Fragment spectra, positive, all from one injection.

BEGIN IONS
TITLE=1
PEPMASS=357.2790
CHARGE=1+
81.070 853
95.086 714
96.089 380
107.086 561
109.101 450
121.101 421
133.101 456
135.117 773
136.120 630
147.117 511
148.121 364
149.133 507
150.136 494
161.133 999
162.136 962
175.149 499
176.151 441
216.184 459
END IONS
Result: Ion formula C24H37O2+; adduct and structure open. May be an in-source fragment. Retention time: 5.2 min.
Fragment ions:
  175.149 C13H19+
  161.133 C12H17+
  149.133 C11H17+
  147.117 C11H15+
  135.117 C10H15+
  133.101 C10H13+
  121.101 C9H13+
  109.101 C8H13+
  107.086 C8H11+
  95.086 C7H11+
  81.070 C6H9+

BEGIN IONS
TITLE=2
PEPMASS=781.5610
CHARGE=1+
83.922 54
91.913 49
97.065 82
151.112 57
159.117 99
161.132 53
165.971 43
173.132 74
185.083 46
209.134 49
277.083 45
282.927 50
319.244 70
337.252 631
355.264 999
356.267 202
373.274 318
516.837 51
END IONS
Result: Ion formula C48H77O8+; adduct and structure open. Retention time: 5.3 min.
Fragment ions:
  373.274 C24H37O3+
  355.264 C24H35O2+
  337.252 C24H33O+
  173.132 C13H17+
  161.132 C12H17+
  159.117 C12H15+
  151.112 C10H15O+
  97.065 C6H9O+

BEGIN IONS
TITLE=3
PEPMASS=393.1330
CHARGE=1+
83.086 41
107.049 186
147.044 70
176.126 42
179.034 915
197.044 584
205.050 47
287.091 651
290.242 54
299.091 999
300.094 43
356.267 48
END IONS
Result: Ion formula C23H21O6+; adduct and structure open. Retention time: 5.6 min.
Fragment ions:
  299.091 C17H15O5+ (loss of C6H6O)
  287.091 C16H15O5+
  205.050 C11H9O4+
  197.044 C9H9O5+
  179.034 C9H7O4+
  147.044 C9H7O2+
  107.049 C7H7O+
  83.086 C6H11+

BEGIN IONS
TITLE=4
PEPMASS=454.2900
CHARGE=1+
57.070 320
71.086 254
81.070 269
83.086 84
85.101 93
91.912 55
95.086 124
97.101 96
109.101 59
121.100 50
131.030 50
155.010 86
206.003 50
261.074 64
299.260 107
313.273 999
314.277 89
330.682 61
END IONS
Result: Ion formula C21H45NO7P+; adduct and structure open. Retention time: 6.1 min.
Fragment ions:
  313.273 C19H37O3+
  299.260 C18H35O3+
  155.010 C3H8O5P+
  121.100 C9H13+
  109.101 C8H13+
  97.101 C7H13+
  95.086 C7H11+
  85.101 C6H13+
  83.086 C6H11+
  81.070 C6H9+
  71.086 C5H11+
  57.070 C4H9+

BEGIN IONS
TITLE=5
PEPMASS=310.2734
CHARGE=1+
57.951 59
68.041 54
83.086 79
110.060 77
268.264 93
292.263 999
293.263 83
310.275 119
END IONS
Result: Ion formula C19H36NO2+; adduct and structure open. Retention time: 7.0 min.
Fragment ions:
  310.275 precursor
  292.263 C19H34NO+ (loss of H2O)
  268.264 C17H34NO+ (loss of C2H2O)
  110.060 C6H8NO+
  83.086 C6H11+

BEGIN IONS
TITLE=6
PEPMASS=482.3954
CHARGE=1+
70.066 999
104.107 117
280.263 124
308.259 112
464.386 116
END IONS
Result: Formula only (level 4): C27H51N3O4, [M+H]+. Retention time: 7.1 min.
Fragment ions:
  464.386 C27H50N3O3+ (loss of H2O)
  308.259 C19H34NO2+
  280.263 C18H34NO+
  104.107 C5H14NO+
  70.066 C4H8N+

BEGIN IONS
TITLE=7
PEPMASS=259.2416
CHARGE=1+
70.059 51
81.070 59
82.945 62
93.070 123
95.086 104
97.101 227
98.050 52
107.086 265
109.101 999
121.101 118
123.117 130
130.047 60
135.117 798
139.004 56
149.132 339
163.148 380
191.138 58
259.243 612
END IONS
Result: Ion formula C19H31+; adduct and structure open. Retention time: 7.9 min.
Fragment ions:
  259.243 precursor
  163.148 C12H19+ (loss of C7H12)
  149.132 C11H17+
  135.117 C10H15+
  123.117 C9H15+
  121.101 C9H13+
  109.101 C8H13+
  107.086 C8H11+
  97.101 C7H13+
  95.086 C7H11+
  93.070 C7H9+
  81.070 C6H9+

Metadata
Sample origin: Rattus norvegicus
Instrument: Q Exactive
Preparation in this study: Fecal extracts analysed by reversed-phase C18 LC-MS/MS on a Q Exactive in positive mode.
Treatment: prebiotic diet
Material: feces
Setting: chronic disruption of rhythms
Data set: ONR Primary - Rat - fecal
Accession: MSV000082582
